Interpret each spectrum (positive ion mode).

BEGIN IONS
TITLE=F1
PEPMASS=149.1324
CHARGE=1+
55.0546 3 C4H7+
69.0700 8 C5H9+
79.0542 14 C6H7+
81.0699 29 C6H9+
91.0541 5 C7H7+
93.0698 63 C7H9+
94.0731 2
107.0854 48 C8H11+
117.1459 2
121.0283 3
121.0648 30
121.1012 35 C9H13+
130.9656 2
149.1324 100 C11H17+ (precursor)
END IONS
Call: Composition C11H17+; not identified further. RT = 4.4 min

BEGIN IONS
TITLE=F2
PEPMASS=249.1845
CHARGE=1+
81.0700 18 C6H9+
91.0541 8 C7H7+
93.0699 34 C7H9+
95.0853 10 C7H11+
119.0861 8 C9H11+
121.1009 89 C9H13+
123.0439 9 C7H7O2+
133.1010 9 C10H13+
135.1166 32 C10H15+
137.0964 10 C9H13O+
147.1165 8 C11H15+
149.0962 8 C10H13O+
231.1740 9 C16H23O+
249.1839 100 C16H25O2+ (precursor)
END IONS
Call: Composition C16H25O2+; not identified further. RT = 4.4 min

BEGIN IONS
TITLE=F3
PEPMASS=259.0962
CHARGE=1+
121.0647 56 C8H9O+ (piece *C(C)c1ccc(O)cc1)
133.8963 4
137.0601 6 C8H9O2+
141.8565 4
149.0597 100 C9H9O2+ (piece *C(=O)C(C)c1ccc(O)cc1)
150.0629 5
165.0546 26 C9H9O3+ (piece *C(C)C(=O)c1ccc(O)cc1O)
172.8255 4
205.8234 4
213.0915 8 C14H13O2+
215.1198 4
219.9776 4
224.1245 28
259.0960 5 C15H15O4+ (precursor)
END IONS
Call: O-Desmethylangolensin, CC(C(=O)c1ccc(O)cc1O)c1ccc(O)cc1; C15H14O4, [M+H]+. No standard was run. RT = 4.4 min.
Chance of each structure for C15H14O4 [M+H]+: 0.94 O-Desmethylangolensin, CC(C(=O)c1ccc(O)cc1O)c1ccc(O)cc1 | 0.06 something else

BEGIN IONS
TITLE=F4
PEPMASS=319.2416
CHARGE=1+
76.0547 4
107.0851 4 C8H11+
122.8464 4
131.0851 5 C10H11+
135.1169 5 C10H15+
138.8285 4
147.1170 5 C11H15+
159.1163 16 C12H15+
185.1330 5 C14H17+
209.1323 7 C16H17+
223.1475 10 C17H19+
244.0112 5
263.1787 18 C20H23+
319.2418 100 C24H31+ (precursor)
END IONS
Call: Best ion formula, uncertain: C24H31+. RT = 4.5 min

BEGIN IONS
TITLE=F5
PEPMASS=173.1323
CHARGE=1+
79.0546 2 C6H7+
84.9533 2
90.9029 3
105.0701 2 C8H9+
117.0697 4 C9H9+
119.0858 2 C9H11+
126.0795 2
131.0854 33 C10H11+
131.9741 3
145.1010 19 C11H13+
149.9405 8
150.0136 4
158.1084 11 C12H14+•
173.1321 100 C13H17+ (precursor)
END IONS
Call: Composition C13H17+; not identified further. RT = 4.5 min

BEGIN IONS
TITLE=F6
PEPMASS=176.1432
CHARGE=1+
81.0696 13 C6H9+
91.0542 9 C7H7+
93.0699 21 C7H9+
95.0857 18 C7H11+
105.0699 16 C8H9+
107.0855 24 C8H11+
119.0855 25 C9H11+
121.1012 20 C9H13+
131.0854 7 C10H11+
133.1010 22 C10H13+
134.0963 18 C9H12N+
135.1166 6 C10H15+
145.0282 16
176.1428 100 C12H18N+ (precursor)
END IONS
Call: Composition C12H18N+; not identified further. RT = 4.5 min

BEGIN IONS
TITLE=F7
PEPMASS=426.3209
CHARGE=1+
81.0701 6 C6H9+
95.0854 7 C7H11+
119.0856 7 C9H11+
121.1010 11 C9H13+
135.1165 5 C10H15+
147.1169 17 C11H15+
159.1167 23 C12H15+
161.1326 19 C12H17+
173.1326 12 C13H17+
319.2425 12
337.2519 35 C24H33O+
355.2628 100 C24H35O2+
356.2678 12
373.2727 34 C24H37O3+
END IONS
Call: Formula C24H40O5, ion [M+NH4]+. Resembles cholic acid (C1CC(C(C)CCC(=O)O)C2(C)C(O)CC3C(C(O)CC4CC(O)CCC43C)C12) but not peak for peak; possibly an isomer. RT = 4.5 min

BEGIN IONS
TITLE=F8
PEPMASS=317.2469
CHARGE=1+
81.0700 35 C6H9+
93.0699 26 C7H9+
95.0854 67 C7H11+
107.0854 46 C8H11+
109.1011 40 C8H13+
121.1011 48 C9H13+
133.1012 27 C10H13+
135.1167 48 C10H15+
147.1167 36 C11H15+
149.1324 60 C11H17+
163.1481 42 C12H19+
177.1636 32 C13H21+
257.2261 37 C19H29+
317.2476 100 C21H33O2+ (precursor)
END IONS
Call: Composition C21H33O2+; not identified further. RT = 4.5 min

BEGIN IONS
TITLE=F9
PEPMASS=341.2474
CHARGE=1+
107.0856 9 C8H11+
119.0855 10 C9H11+
135.1169 6 C10H15+
147.1169 7 C11H15+
159.1170 16 C12H15+
161.1321 5 C12H17+
171.1167 7 C13H15+
185.1319 6 C14H17+
213.1276 6 C15H17O+
213.1635 8 C16H21+
272.9326 5
281.2258 17 C21H29+
323.2357 9 C23H31O+
341.2473 100 C23H33O2+ (precursor)
END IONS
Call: Composition C23H33O2+; not identified further. RT = 4.6 min

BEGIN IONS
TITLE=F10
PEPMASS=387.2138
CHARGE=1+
72.0266 2
110.9845 2
369.2033 12 C21H30NaO4+
387.2139 100 C21H32NaO5+ (precursor)
END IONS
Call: Composition C21H32NaO5+; not identified further. RT = 4.6 min

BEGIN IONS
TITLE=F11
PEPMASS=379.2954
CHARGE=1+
67.0545 9 C5H7+
72.0810 52 C4H10N+
81.0697 20 C6H9+
147.0810 16 C10H11O+
151.0758 6 C9H11O2+
161.0960 9 C11H13O+
175.0753 9 C11H11O2+
245.1895 7 C17H25O+
255.1743 8
273.1852 10
290.2125 6
344.2584 58 C22H34NO2+
361.2838 100 C22H37N2O2+
379.2940 21 C22H39N2O3+ (precursor)
END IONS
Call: Ion C22H39N2O3+, likely [M+H]+ of C22H38N2O3; structure open. RT = 4.6 min

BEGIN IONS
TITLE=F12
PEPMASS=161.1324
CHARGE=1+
61.0697 5
91.0541 21 C7H7+
93.0697 6 C7H9+
105.0698 65 C8H9+
119.0856 62 C9H11+
119.9574 9
133.1011 35 C10H13+
161.1324 100 C12H17+ (precursor)
END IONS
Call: Composition C12H17+; not identified further. RT = 4.6 min

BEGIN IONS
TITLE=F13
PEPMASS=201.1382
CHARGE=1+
81.9012 2
131.0851 3 C10H11+
145.1012 3 C11H13+
159.1168 4 C12H15+
186.1159 3 C12H14N2+•
201.1388 100 C13H17N2+ (precursor)
END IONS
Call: Composition C13H17N2+; not identified further. RT = 4.7 min

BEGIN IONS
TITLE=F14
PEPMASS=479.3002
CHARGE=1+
99.0437 5 C5H7O2+
127.9532 4
147.1172 5 C11H15+
151.9501 4
159.1169 7 C12H15+
241.1958 6 C18H25+
251.1796 36 C19H23+
269.1631 6
269.1900 100 C19H25O+
270.1931 7
287.1994 38 C19H27O2+
305.2103 29 C19H29O3+
378.3522 5
END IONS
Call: Ion C27H43O7+, likely [M+H]+ of C27H42O7; structure open. RT = 4.8 min

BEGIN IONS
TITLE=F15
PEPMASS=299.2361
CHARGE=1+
95.0855 11 C7H11+
107.0854 7 C8H11+
109.1012 16 C8H13+
121.1011 14 C9H13+
133.1019 9 C10H13+
159.1171 12 C12H15+
161.1327 6 C12H17+
173.1323 17 C13H17+
185.1319 12 C14H17+
199.1485 7 C15H19+
225.1644 10 C17H21+
255.2112 23 C19H27+
281.2259 41 C21H29+
299.2365 100 C21H31O+ (precursor)
END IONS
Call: Composition C21H31O+; not identified further. RT = 4.9 min

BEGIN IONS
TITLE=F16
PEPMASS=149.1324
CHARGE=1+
55.0547 6 C4H7+
67.0545 6 C5H7+
69.0702 13 C5H9+
79.0544 16 C6H7+
81.0700 36 C6H9+
91.0542 8 C7H7+
93.0699 97 C7H9+
94.0732 5
95.0853 6 C7H11+
105.0696 2
107.0855 59 C8H11+
121.1011 37 C9H13+
149.1325 100 C11H17+ (precursor)
END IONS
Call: Composition C11H17+; not identified further. RT = 4.9 min

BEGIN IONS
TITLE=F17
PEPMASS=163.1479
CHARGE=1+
69.0701 11 C5H9+
72.9371 5
79.0542 14 C6H7+
81.0700 44 C6H9+
93.0698 45 C7H9+
95.0854 28 C7H11+
100.0241 10
107.0855 97 C8H11+
113.9639 25
121.1010 40 C9H13+
131.9737 11
135.1166 15 C10H15+
139.9819 8
163.1480 100 C12H19+ (precursor)
END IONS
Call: Composition C12H19+; not identified further. RT = 4.9 min

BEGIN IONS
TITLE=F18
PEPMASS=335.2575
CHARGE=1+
81.0700 54 C6H9+
93.0699 32 C7H9+
95.0855 100 C7H11+
107.0855 65 C8H11+
109.1012 59 C8H13+
121.1011 58 C9H13+
123.1168 33 C9H15+
135.1167 50 C10H15+
149.1324 98 C11H17+
161.1322 28 C12H17+
163.1480 41 C12H19+
175.1480 25 C13H19+
177.1638 37 C13H21+
317.2466 39 C21H33O2+
END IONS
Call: Composition C21H35O3+; not identified further. RT = 4.9 min

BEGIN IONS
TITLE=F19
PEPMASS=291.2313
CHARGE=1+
81.0699 52 C6H9+
93.0697 24 C7H9+
95.0854 91 C7H11+
107.0853 58 C8H11+
109.1012 43 C8H13+
121.1012 68 C9H13+
123.1169 29 C9H15+
133.1011 26 C10H13+
135.1164 46 C10H15+
149.1324 33 C11H17+
153.0909 19 C9H13O2+
231.2106 100 C17H27+
273.2209 22 C19H29O+
291.2307 61 C19H31O2+ (precursor)
END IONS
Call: Composition C19H31O2+; not identified further. RT = 4.9 min.
Chance of each structure: 0.24 CC12CCC3C(CCC4CCCCC43C)C1CC(=O)OC2 as [M+H]+ | 0.03 CC1(O)CCC2C(CCC3CCCCC32C)C1CCC(=O)O as [M+H-H2O]+ | 0.73 something else

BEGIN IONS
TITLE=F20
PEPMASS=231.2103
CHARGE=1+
76.0664 5
81.0702 13 C6H9+
84.9601 13
95.0858 32 C7H11+
107.0857 25 C8H11+
109.1016 31 C8H13+
112.0816 6
121.1014 34 C9H13+
135.1173 36 C10H15+
149.1328 14 C11H17+
161.1330 9 C12H17+
175.1484 10 C13H19+
192.9104 6
231.2106 100 C17H27+ (precursor)
END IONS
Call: Composition C17H27+; not identified further. RT = 4.9 min

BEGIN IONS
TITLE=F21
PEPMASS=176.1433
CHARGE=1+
55.0460 3
81.0700 5 C6H9+
82.9604 3
95.0854 6 C7H11+
107.0852 6 C8H11+
119.0856 6 C9H11+
121.1013 5 C9H13+
129.8449 3
133.1015 12 C10H13+
134.0962 21 C9H12N+
150.8089 3
153.9358 4
176.1428 100 C12H18N+ (precursor)
END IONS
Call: Composition C12H18N+; not identified further. RT = 5.0 min

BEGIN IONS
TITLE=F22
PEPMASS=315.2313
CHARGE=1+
85.0648 19 C5H9O+
95.0855 23 C7H11+
107.0854 16 C8H11+
109.1011 13 C8H13+
119.0854 16 C9H11+
133.1011 14 C10H13+
147.1167 21 C11H15+
159.1168 13 C12H15+
161.1323 14 C12H17+
173.1322 15 C13H17+
175.1482 12 C13H19+
255.2103 26 C19H27+
297.2206 25 C21H29O+
315.2315 100 C21H31O2+ (precursor)
END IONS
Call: Composition C21H31O2+; not identified further. Likely class: Steroids and steroid derivatives. RT = 5.0 min

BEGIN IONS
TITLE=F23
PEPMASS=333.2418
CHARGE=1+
85.0649 37 C5H9O+
95.0855 58 C7H11+
107.0855 75 C8H11+
109.1013 45 C8H13+
119.0855 41 C9H11+
121.1007 36 C9H13+
147.1167 100 C11H15+
159.1170 30 C12H15+
161.1326 29 C12H17+
255.2103 40 C19H27+
273.2208 40 C19H29O+
297.2215 55 C21H29O+
315.2312 100 C21H31O2+
333.2421 37 C21H33O3+ (precursor)
END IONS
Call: Ion C21H33O3+, likely [M+H]+ of C21H32O3; structure open. RT = 5.0 min.
Chance of each structure for C21H32O3 [M+H]+: 0.24 Alfaxalone, CC(=O)C1CCC2C3CCC4CC(O)CCC4(C)C3C(=O)CC12C | 0.06 CC(=O)C1CCC2C3CCC4CCC(O)CC4(C)C3C(=O)CC12C | 0.05 CC(=O)C1CCC2C3CCC4CCCC(O)C4(C)C3C(=O)CC12C | 0.05 CC(=O)C1CCC2C3CCC4CC(O)C(=O)CC4(C)C3CCC12C | 0.03 CC(=O)C1CCC2(C)C(CCC3C4CCC(=O)OC4(C)CCC32)C1 (in silico) | 0.57 something else

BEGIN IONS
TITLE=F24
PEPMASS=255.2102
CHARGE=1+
95.0856 10 C7H11+
105.0700 5 C8H9+
109.1012 5 C8H13+
119.0856 9 C9H11+
143.0856 4 C11H11+
145.1014 9 C11H13+
157.1015 4 C12H13+
159.1165 10 C12H15+
171.1166 8 C13H15+
173.1329 5 C13H17+
185.1327 14 C14H17+
199.1483 17 C15H19+
213.1641 4 C16H21+
255.2103 100 C19H27+ (precursor)
END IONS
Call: Composition C19H27+; not identified further. RT = 5.1 min

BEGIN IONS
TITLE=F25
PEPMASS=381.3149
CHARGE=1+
81.0700 10 C6H9+
95.0854 20 C7H11+
107.0855 13 C8H11+
109.1008 12 C8H13+
121.1013 11 C9H13+
145.1009 12 C11H13+
159.1169 12 C12H15+
161.1328 9 C12H17+
175.1482 7 C13H19+
213.1638 7 C16H21+
215.1791 9 C16H23+
227.1791 9 C17H23+
363.3032 8 C27H39+
381.3153 100 C27H41O+ (precursor)
END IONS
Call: Composition C27H41O+; not identified further. RT = 5.1 min

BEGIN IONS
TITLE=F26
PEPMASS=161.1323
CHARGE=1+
55.0547 3 C4H7+
67.0545 7 C5H7+
69.0701 7 C5H9+
79.0544 5 C6H7+
81.0700 12 C6H9+
91.0541 15 C7H7+
93.0699 13 C7H9+
95.0854 6 C7H11+
105.0699 47 C8H9+
107.0854 2 C8H11+
119.0855 49 C9H11+
119.9576 2
133.1011 24 C10H13+
161.1325 100 C12H17+ (precursor)
END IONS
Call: Composition C12H17+; not identified further. RT = 5.1 min

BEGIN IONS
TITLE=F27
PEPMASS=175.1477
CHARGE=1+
67.0546 4 C5H7+
79.0543 5 C6H7+
81.0700 21 C6H9+
83.0857 3 C6H11+
91.0542 10 C7H7+
93.0698 23 C7H9+
95.0855 16 C7H11+
105.0698 20 C8H9+
107.0854 13 C8H11+
119.0855 38 C9H11+
133.1011 28 C10H13+
147.1167 19 C11H15+
151.9385 3
175.1480 100 C13H19+ (precursor)
END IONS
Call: Composition C13H19+; not identified further. RT = 5.1 min

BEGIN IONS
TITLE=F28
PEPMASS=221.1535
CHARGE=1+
81.0700 19 C6H9+
93.0699 17 C7H9+
95.0854 10 C7H11+
105.0698 19 C8H9+
107.0854 44 C8H11+
119.0855 18 C9H11+
133.1011 11 C10H13+
159.1167 18 C12H15+
161.1324 100 C12H17+
165.0910 8 C10H13O2+
175.1480 12 C13H19+
185.1324 19 C14H17+
203.1430 30 C14H19O+
221.1533 44 C14H21O2+ (precursor)
END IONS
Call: Composition C14H21O2+; not identified further. RT = 5.1 min

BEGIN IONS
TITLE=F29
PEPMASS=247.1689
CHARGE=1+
81.0700 16 C6H9+
95.0855 18 C7H11+
101.0596 13 C5H9O2+
105.0699 37 C8H9+
107.0855 16 C8H11+
119.0855 39 C9H11+
133.1010 27 C10H13+
145.1010 18 C11H13+
147.1167 32 C11H15+
169.1010 14 C13H13+
187.1481 47 C14H19+
211.1482 30 C16H19+
229.1587 20 C16H21O+
247.1688 100 C16H23O2+ (precursor)
END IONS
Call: Composition C16H23O2+; not identified further. RT = 5.1 min

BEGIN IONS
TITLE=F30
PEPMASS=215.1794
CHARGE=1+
81.0700 7 C6H9+
95.0855 6 C7H11+
105.0698 11 C8H9+
107.0855 9 C8H11+
119.0854 10 C9H11+
121.1011 9 C9H13+
131.0854 5 C10H11+
133.1012 15 C10H13+
145.1014 10 C11H13+
147.1169 6 C11H15+
159.1168 14 C12H15+
173.1324 7 C13H17+
187.1484 4 C14H19+
215.1794 100 C16H23+ (precursor)
END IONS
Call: Composition C16H23+; not identified further. RT = 5.1 min

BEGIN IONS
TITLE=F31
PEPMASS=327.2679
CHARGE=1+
107.0856 16 C8H11+
121.1010 10 C9H13+
133.1015 9 C10H13+
145.1018 9 C11H13+
147.1166 16 C11H15+
149.1329 11 C11H17+
159.1176 11 C12H15+
161.1328 18 C12H17+
201.1634 20 C15H21+
213.1630 9 C16H21+
215.1796 100 C16H23+
216.1826 9
309.2579 27 C23H33+
327.2679 80 C23H35O+ (precursor)
END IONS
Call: Composition C23H35O+; not identified further. RT = 5.1 min

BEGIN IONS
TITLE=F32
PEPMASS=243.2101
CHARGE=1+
81.0700 9 C6H9+
95.0856 13 C7H11+
105.0697 7 C8H9+
107.0854 10 C8H11+
109.1011 7 C8H13+
121.1010 7 C9H13+
133.1011 10 C10H13+
135.1167 14 C10H15+
147.1166 17 C11H15+
149.1325 10 C11H17+
161.1325 9 C12H17+
173.1327 8 C13H17+
187.1479 12 C14H19+
243.2104 100 C18H27+ (precursor)
END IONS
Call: Composition C18H27+; not identified further. RT = 5.1 min

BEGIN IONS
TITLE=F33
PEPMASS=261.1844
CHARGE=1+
81.0699 16 C6H9+
93.0700 16 C7H9+
95.0856 26 C7H11+
101.0597 17 C5H9O2+
105.0698 16 C8H9+
109.1013 10 C8H13+
119.0853 26 C9H11+
133.1009 33 C10H13+
147.1162 36 C11H15+
161.1325 23 C12H17+
201.1638 26 C15H21+
225.1631 18 C17H21+
243.1731 19
261.1837 100 C17H25O2+ (precursor)
END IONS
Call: Composition C17H25O2+; not identified further. RT = 5.1 min

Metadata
Sample origin: Rattus
MS platform: Q Exactive
Preparation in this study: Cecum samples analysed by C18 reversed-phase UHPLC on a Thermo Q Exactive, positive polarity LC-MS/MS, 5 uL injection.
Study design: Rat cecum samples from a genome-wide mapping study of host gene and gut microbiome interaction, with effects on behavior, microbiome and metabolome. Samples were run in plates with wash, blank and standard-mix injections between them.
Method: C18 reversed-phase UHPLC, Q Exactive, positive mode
Material: cecum
Dataset: SEED - Rat Cecum
Accession: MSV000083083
